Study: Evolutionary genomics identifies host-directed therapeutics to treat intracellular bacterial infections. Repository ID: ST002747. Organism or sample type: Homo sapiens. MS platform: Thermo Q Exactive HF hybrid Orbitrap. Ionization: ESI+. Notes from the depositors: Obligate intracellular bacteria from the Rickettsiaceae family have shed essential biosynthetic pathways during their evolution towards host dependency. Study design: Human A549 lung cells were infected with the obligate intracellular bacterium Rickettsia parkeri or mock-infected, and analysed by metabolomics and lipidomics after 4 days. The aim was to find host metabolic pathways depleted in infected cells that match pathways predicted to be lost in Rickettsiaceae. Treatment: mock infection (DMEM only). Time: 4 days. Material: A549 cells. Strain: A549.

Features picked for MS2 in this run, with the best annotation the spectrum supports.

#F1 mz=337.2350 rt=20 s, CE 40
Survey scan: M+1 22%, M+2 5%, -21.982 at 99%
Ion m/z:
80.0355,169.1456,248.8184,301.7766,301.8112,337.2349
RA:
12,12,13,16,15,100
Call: Not annotated.

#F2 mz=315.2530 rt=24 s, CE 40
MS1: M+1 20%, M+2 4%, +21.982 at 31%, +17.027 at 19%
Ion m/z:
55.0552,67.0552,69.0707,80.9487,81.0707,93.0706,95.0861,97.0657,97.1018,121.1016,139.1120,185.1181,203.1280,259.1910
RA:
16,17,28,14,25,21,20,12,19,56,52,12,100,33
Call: Putatively Dibutyl sebacate (C18H34O4, [M+H]+): CCCCOC(=O)CCCCCCCCC(=O)OCCCC.
Assigned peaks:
- 55.0552 C4H7+
- 67.0552 C5H7+
- 69.0707 C5H9+
- 81.0707 C6H9+
- 93.0706 C7H9+
- 95.0861 C7H11+
- 97.0657 C6H9O+
- 97.1018 C7H13+
- 121.1016 C9H13+
- 139.1120 C9H15O+
- 185.1181 C10H17O3+

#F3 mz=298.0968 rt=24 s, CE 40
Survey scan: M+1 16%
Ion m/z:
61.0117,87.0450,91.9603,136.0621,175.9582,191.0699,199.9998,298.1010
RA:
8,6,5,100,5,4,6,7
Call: [M+H]+ of C11H15N5O3S: 5'-methylthioadenosine, CSCC1OC(n2cnc3c(N)ncnc32)C(O)C1O. Estimated probability 0.93.
Possible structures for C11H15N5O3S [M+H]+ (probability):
- 5'-methylthioadenosine, CSCC1OC(n2cnc3c(N)ncnc32)C(O)C1O 0.93
- not listed 0.07
Assigned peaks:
- 61.0117 C2H5S+
- 87.0450 C4H7O2+
- 136.0621 C5H6N5+ protonated adenine
- 298.1010 C11H16N5O3S+ (precursor)

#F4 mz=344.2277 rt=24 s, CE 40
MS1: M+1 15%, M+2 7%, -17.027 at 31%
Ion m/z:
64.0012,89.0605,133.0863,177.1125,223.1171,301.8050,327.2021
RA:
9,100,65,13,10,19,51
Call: [M+NH4]+ of C14H30O8: heptaethylene glycol, OCCOCCOCCOCCOCCOCCOCCO. Estimated probability 0.94.
Possible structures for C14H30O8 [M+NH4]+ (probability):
- heptaethylene glycol, OCCOCCOCCOCCOCCOCCOCCO 0.94
- not listed 0.06
Assigned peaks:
- 89.0605 C4H9O2+
- 133.0863 C6H13O3+
- 177.1125 C8H17O4+

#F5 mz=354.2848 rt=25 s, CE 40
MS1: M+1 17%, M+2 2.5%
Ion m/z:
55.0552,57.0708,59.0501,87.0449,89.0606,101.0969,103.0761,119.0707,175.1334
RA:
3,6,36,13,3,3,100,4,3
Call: C17H40NO6+; most likely C17H36O6 as [M+NH4]+. No structure assigned. Likely class: Organooxygen compounds. Estimated probability 0.95.
Possible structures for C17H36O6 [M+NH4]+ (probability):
- CCCCOCCOCCOCOCCOCCOCCCC 0.38
- not listed 0.62
Assigned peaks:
- 57.0708 C4H9+
- 59.0501 C3H7O+
- 87.0449 C4H7O2+
- 103.0761 C5H11O2+

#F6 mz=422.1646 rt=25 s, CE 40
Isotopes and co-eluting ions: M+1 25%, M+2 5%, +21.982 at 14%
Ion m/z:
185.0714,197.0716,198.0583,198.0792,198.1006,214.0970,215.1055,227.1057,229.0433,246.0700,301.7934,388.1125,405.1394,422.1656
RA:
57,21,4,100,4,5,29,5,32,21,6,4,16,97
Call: Unknown.

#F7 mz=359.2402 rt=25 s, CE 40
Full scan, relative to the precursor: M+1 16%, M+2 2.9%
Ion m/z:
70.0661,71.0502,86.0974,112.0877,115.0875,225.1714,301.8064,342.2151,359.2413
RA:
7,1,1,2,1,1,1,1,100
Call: C15H31N6O4+; most likely C15H30N6O4 as [M+H]+. No structure assigned. Estimated probability 0.97.
Possible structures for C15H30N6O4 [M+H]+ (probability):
- Arg-Ile-Ala, CCC(C)C(NC(=O)C(N)CCCN=C(N)N)C(=O)NC(C)C(=O)O 0.07
- Arg-Leu-Ala, CC(C)CC(NC(=O)C(N)CCCN=C(N)N)C(=O)NC(C)C(=O)O 0.04
- not listed 0.89
Assigned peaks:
- 70.0661 C4H8N+
- 71.0502 C4H7O+
- 86.0974 C5H12N+
- 112.0877 C5H10N3+
- 115.0875 C5H11N2O+
- 342.2151 C15H28N5O4+ loss of NH3
- 359.2413 C15H31N6O4+ (precursor)

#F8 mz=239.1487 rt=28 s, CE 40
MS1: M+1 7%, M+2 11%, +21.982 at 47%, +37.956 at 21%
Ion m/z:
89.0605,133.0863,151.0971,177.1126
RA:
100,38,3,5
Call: Ion formula C10H23O6+; adduct and structure open. Likely class: Organooxygen compounds. Possibly formed in the source. Estimated probability 1.00.
Assigned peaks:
- 89.0605 C4H9O2+
- 133.0863 C6H13O3+
- 177.1126 C8H17O4+ loss of C2H6O2

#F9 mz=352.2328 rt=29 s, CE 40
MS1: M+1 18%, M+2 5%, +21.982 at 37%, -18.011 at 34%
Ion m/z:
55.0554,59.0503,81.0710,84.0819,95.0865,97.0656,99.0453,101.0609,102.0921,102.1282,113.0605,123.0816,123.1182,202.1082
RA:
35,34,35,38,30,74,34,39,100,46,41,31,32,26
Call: Ion formula C16H34NO7+; adduct and structure open. Another ion of the same compound would help confirm this. Estimated probability 0.92.
Assigned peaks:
- 55.0554 C4H7+
- 59.0503 C3H7O+
- 81.0710 C6H9+
- 84.0819 C5H10N+
- 95.0865 C7H11+
- 97.0656 C6H9O+
- 99.0453 C5H7O2+
- 101.0609 C5H9O2+
- 102.0921 C5H12NO+
- 102.1282 C6H16N+
- 113.0605 C6H9O2+
- 123.0816 C8H11O+
- 123.1182 C9H15+

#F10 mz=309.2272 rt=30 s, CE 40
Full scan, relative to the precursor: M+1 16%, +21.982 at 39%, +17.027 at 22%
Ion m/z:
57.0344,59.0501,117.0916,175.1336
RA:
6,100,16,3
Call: Ion formula C15H33O6+; adduct and structure open. Likely class: Organooxygen compounds. Estimated probability 1.00.
Assigned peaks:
- 57.0344 C3H5O+
- 59.0501 C3H7O+
- 117.0916 C6H13O2+

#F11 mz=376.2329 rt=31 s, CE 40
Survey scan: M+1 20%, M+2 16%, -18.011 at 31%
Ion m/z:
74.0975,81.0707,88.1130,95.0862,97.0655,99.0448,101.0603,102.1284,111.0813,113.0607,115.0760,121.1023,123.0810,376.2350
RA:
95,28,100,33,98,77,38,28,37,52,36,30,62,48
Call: Ion formula C18H34NO7+; adduct and structure open. Estimated probability 0.94.
Assigned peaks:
- 81.0707 C6H9+
- 95.0862 C7H11+
- 97.0655 C6H9O+
- 99.0448 C5H7O2+
- 101.0603 C5H9O2+
- 111.0813 C7H11O+
- 113.0607 C6H9O2+
- 115.0760 C6H11O2+
- 121.1023 C9H13+
- 123.0810 C8H11O+
- 376.2350 C18H34NO7+ (precursor)

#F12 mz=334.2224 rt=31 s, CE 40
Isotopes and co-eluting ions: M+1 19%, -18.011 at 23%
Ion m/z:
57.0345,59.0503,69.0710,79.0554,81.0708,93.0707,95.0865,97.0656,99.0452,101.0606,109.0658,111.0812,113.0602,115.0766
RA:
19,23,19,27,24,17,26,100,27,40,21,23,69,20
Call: C16H32NO6+; most likely C16H28O6 as [M+NH4]+. No structure assigned. Estimated probability 0.93.
Assigned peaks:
- 57.0345 C3H5O+
- 59.0503 C3H7O+
- 69.0710 C5H9+
- 79.0554 C6H7+
- 81.0708 C6H9+
- 93.0707 C7H9+
- 95.0865 C7H11+
- 97.0656 C6H9O+
- 99.0452 C5H7O2+
- 101.0606 C5H9O2+
- 109.0658 C7H9O+
- 111.0812 C7H11O+
- 113.0602 C6H9O2+
- 115.0766 C6H11O2+

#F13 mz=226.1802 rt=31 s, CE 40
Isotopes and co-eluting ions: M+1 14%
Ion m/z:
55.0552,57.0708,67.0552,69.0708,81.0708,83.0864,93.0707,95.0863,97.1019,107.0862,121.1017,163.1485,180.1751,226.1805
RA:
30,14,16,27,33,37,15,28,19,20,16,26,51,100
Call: Ion formula C13H24NO2+; adduct and structure open. Estimated probability 0.99.
Possible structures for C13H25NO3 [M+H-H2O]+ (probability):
- 13-amino-13-oxotridecanoic acid, NC(=O)CCCCCCCCCCCC(=O)O (in silico) 0.11
- not listed 0.89
Assigned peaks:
- 55.0552 C4H7+
- 57.0708 C4H9+
- 67.0552 C5H7+
- 69.0708 C5H9+
- 81.0708 C6H9+
- 83.0864 C6H11+
- 93.0707 C7H9+
- 95.0863 C7H11+
- 97.1019 C7H13+
- 107.0862 C8H11+
- 121.1017 C9H13+
- 163.1485 C12H19+ loss of CH5NO2
- 180.1751 C12H22N+ loss of CH2O2
- 226.1805 C13H24NO2+ (precursor)

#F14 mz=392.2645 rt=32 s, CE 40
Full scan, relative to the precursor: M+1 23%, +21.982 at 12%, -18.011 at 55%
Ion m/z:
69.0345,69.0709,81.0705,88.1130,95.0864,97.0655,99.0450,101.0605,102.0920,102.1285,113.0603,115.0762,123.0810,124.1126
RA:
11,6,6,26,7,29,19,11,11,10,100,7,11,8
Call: Ion formula C19H38NO7+; adduct and structure open. Estimated probability 0.95.
Assigned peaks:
- 69.0345 C4H5O+
- 69.0709 C5H9+
- 81.0705 C6H9+
- 95.0864 C7H11+
- 97.0655 C6H9O+
- 99.0450 C5H7O2+
- 101.0605 C5H9O2+
- 113.0603 C6H9O2+
- 115.0762 C6H11O2+
- 123.0810 C8H11O+

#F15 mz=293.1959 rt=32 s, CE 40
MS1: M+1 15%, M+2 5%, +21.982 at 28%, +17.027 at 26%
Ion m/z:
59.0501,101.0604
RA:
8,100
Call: C14H29O6+; most likely C14H28O6 as [M+H]+. No structure assigned. Estimated probability 0.95.
Assigned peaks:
- 59.0501 C3H7O+
- 101.0604 C5H9O2+

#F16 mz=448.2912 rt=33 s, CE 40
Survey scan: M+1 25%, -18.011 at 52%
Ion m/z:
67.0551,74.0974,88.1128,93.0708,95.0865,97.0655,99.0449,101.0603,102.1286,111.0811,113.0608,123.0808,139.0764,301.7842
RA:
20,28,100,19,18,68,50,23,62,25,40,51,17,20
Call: Ion formula C22H42NO8+; adduct and structure open. Estimated probability 0.93.
Assigned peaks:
- 67.0551 C5H7+
- 93.0708 C7H9+
- 95.0865 C7H11+
- 97.0655 C6H9O+
- 99.0449 C5H7O2+
- 101.0603 C5H9O2+
- 111.0811 C7H11O+
- 113.0608 C6H9O2+
- 123.0808 C8H11O+
- 139.0764 C8H11O2+

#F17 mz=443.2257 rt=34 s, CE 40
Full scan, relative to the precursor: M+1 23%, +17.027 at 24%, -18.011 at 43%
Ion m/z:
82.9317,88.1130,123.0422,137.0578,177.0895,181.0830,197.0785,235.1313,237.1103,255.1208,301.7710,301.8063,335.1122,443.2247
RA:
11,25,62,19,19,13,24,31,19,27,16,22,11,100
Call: Not annotated.

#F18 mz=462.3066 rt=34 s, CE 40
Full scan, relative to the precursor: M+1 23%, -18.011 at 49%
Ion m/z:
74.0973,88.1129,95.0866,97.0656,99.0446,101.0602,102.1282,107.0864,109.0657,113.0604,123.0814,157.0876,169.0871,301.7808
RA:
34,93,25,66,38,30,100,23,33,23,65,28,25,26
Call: Precursor ion composition C23H44NO8+; no structure assigned.
Assigned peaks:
- 95.0866 C7H11+
- 97.0656 C6H9O+
- 99.0446 C5H7O2+
- 101.0602 C5H9O2+
- 107.0864 C8H11+
- 109.0657 C7H9O+
- 113.0604 C6H9O2+
- 123.0814 C8H11O+
- 157.0876 C8H13O3+
- 169.0871 C9H13O3+

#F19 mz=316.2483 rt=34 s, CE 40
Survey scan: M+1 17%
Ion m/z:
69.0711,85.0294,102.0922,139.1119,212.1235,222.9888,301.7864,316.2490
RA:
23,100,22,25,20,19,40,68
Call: Ion formula C17H34NO4+; adduct and structure open. Likely class: Fatty Acyls. Estimated probability 1.00.
Assigned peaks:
- 69.0711 C5H9+
- 85.0294 C4H5O2+
- 102.0922 C5H12NO+
- 139.1119 C9H15O+
- 316.2490 C17H34NO4+ (precursor)

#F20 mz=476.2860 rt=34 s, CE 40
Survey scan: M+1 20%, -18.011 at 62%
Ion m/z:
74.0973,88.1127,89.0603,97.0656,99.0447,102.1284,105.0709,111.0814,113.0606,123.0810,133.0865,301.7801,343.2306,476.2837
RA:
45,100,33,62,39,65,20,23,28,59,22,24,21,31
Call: Formula only (level 4): ion C23H42NO9+; adduct uncertain.
Assigned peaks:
- 89.0603 C4H9O2+
- 97.0656 C6H9O+
- 99.0447 C5H7O2+
- 105.0709 C8H9+
- 111.0814 C7H11O+
- 113.0606 C6H9O2+
- 123.0810 C8H11O+
- 133.0865 C6H13O3+
- 476.2837 C23H42NO9+ (precursor)
